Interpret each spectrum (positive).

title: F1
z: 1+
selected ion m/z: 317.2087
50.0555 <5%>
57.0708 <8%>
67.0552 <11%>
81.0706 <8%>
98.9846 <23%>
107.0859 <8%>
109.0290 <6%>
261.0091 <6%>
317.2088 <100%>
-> The ion is C18H30NaO3+. This ion alone may not settle the call. (p = 0.98). Elutes at 498 s. Energy setting: 60.

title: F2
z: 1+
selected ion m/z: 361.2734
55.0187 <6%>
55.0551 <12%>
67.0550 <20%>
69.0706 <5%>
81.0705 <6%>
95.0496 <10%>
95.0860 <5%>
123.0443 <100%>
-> The ion is C23H37O3+. (p = 0.99). Elutes at 531 s. Energy setting: 60.

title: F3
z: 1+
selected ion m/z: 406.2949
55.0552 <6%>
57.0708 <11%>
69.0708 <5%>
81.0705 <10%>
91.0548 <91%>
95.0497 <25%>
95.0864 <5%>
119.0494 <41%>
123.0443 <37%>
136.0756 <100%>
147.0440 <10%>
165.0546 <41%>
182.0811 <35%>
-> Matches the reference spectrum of Tyr-C15:0. Formula C24H39NO4, ion [M+H]+, structure CCCCCCCCCCCCCCC(=O)NC(Cc1ccc(O)cc1)C(=O)O. Chain isomers are possible. Belongs to Organic acids and derivatives / Carboxylic acids and derivatives. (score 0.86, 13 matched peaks). Elutes at 540 s. Energy setting: 60.

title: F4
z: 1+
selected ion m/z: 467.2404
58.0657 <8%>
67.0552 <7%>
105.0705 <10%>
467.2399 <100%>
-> The ion is C26H36NaO6+. This ion alone may not settle the call. (p = 0.96). Elutes at 550 s. Energy setting: 60.

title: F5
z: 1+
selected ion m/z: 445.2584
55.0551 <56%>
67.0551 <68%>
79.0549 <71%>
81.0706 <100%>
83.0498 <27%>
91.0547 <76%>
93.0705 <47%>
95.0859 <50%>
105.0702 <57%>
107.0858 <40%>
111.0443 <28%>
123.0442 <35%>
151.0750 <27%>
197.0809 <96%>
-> The ion is C26H37O6+. (p = 0.98). Elutes at 550 s. Energy setting: 60.

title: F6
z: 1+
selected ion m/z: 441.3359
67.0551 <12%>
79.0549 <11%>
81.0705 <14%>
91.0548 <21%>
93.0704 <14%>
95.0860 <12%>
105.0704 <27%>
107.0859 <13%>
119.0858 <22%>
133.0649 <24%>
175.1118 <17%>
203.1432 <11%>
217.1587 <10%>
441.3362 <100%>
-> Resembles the [M+H]+ spectrum of Ergosterol peroxide (CC(C)C(C)C=CC(C)C1CCC2C1(C)CCC1C23C=CC2(CC(O)CCC12C)OO3, m/z 429.3363); the precursor differs by +C. That gives C29H44O3 ([M+H]+). Treat the relationship as a lead only. Elutes at 563 s. Energy setting: 60.

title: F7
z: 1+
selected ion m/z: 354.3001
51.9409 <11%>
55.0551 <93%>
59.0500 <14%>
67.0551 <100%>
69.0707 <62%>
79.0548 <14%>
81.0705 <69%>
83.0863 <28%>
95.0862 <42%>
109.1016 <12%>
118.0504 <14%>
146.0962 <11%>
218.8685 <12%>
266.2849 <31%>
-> Likely formula C21H39NO3 ([M+H]+, ion C21H40NO3+). (p = 0.95). Elutes at 587 s. Energy setting: 60.
Structure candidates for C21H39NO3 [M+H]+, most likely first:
- CCCCCC=CCC=CCCCCCCCCNC(=O)C(O)CO (in silico) 0.19
- other 0.81

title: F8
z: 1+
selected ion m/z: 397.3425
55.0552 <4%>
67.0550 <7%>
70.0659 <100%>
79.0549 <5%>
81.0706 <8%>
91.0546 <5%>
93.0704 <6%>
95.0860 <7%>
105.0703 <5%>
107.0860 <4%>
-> Tentative composition C23H45N2O3+. Likely class: Carboxylic acids and derivatives. (p = 0.88). Elutes at 607 s. Energy setting: 60.

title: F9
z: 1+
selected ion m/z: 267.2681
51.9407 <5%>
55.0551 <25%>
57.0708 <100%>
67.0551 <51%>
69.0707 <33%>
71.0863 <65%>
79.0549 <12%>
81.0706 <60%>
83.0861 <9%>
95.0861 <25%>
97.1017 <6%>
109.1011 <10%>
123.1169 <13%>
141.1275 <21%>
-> The ion is C18H35O+. Likely class: Fatty Acyls. (p = 1.00). Elutes at 615 s. Energy setting: 60.

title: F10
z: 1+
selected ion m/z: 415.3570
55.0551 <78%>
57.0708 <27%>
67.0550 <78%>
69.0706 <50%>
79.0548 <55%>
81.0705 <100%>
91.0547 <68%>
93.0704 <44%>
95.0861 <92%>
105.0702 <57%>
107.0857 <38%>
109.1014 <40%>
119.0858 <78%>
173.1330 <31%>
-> The ion is C28H47O2+. (p = 0.99). Elutes at 628 s. Energy setting: 60.

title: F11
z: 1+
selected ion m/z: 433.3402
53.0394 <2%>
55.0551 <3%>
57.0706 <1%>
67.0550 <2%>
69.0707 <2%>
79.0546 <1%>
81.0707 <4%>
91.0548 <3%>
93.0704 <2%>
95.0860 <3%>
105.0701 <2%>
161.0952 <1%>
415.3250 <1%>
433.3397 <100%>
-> The ion is C24H46N2NaO3+. This ion alone may not settle the call. (p = 0.96). Elutes at 633 s. Energy setting: 60.

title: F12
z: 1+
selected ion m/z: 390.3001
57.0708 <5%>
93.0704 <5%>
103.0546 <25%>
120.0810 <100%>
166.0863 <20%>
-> C24H39NO3, seen as [M+H]+. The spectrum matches Phe-C15:0, CCCCCCCCCCCCCCC(=O)NC(Cc1ccccc1)C(=O)O (MSI level 2). Chain isomers are possible. Elutes at 635 s. Energy setting: 60.

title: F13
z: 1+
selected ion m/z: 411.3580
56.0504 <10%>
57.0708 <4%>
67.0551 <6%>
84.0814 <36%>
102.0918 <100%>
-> The ion is C24H47N2O3+. (p = 0.98). Elutes at 637 s. Energy setting: 60.

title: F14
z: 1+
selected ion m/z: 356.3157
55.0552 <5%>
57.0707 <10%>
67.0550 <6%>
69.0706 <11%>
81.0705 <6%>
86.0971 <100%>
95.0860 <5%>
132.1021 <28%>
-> Likely formula C21H41NO3 ([M+H]+, ion C21H42NO3+). Likely class: Carboxylic acids and derivatives. (p = 0.98). Elutes at 639 s. Energy setting: 60.
Structure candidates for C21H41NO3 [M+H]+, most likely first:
- 4-methyl-2-(pentadecanoylamino)pentanoic acid, CCCCCCCCCCCCCCC(=O)NC(CC(C)C)C(=O)O (in silico) 0.09
- 3-methyl-2-(pentadecanoylamino)pentanoic acid, CCCCCCCCCCCCCCC(=O)NC(C(=O)O)C(C)CC 0.05
- other 0.86

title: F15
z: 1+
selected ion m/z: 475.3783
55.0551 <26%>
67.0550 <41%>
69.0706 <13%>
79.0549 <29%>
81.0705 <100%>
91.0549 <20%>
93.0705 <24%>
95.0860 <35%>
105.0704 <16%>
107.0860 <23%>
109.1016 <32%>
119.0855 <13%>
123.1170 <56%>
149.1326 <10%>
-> Tentative composition C30H51O4+. (p = 0.84). Elutes at 661 s. Energy setting: 60.

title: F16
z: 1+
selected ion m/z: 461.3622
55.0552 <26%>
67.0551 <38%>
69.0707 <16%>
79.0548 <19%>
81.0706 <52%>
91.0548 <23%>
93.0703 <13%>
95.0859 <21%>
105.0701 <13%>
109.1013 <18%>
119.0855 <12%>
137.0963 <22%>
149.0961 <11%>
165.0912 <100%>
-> The ion is C29H49O4+. Likely class: Prenol lipids. (p = 0.99). Elutes at 671 s. Energy setting: 60.

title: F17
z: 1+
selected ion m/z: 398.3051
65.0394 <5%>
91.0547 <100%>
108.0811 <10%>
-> The ion is C26H40NO2+. Likely class: Fatty Acyls. (p = 1.00). Elutes at 676 s. Energy setting: 60.

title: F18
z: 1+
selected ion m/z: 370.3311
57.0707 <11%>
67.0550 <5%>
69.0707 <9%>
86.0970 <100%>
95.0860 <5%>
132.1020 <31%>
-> Likely formula C22H43NO3 ([M+H]+, ion C22H44NO3+). Likely class: Carboxylic acids and derivatives. (p = 0.99). Elutes at 686 s. Energy setting: 60.
Structure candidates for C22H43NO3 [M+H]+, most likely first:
- Leu-C16:0, CCCCCCCCCCCCCCCC(=O)NC(CC(C)C)C(=O)O 0.18
- N-Palmitoyl isoleucine, CCCCCCCCCCCCCCCC(=O)NC(C(=O)O)C(C)CC 0.17
- 2-(hexadecanoylamino)hexanoic acid, CCCCCCCCCCCCCCCC(=O)NC(CCCC)C(=O)O 0.04
- other 0.61

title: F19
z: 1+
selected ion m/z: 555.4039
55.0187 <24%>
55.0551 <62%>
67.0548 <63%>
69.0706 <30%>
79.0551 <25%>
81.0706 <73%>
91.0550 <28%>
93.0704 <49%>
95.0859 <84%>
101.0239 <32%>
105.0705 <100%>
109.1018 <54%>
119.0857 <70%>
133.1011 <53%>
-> The ion is C35H55O5+. (p = 0.97). Elutes at 746 s. Energy setting: 60.

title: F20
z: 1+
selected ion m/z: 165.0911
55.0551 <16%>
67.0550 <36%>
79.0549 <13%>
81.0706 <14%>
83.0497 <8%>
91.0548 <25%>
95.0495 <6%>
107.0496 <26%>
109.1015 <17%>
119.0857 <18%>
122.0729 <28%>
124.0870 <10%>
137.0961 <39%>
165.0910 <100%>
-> The ion is C10H13O2+. (p = 1.00). Elutes at 774 s. Energy setting: 60.

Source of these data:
Organism or sample type: Rattus norvegicus
Acquired on: Thermo Q Exactive Orbitrap
Health: CCl4-induced liver fibrosis
Material: feces
Time: 2 weeks
Dose: 0.315 g/kg body weight
Treatment: Rhododendron molle extract
This injection: sample source: RM
Dataset: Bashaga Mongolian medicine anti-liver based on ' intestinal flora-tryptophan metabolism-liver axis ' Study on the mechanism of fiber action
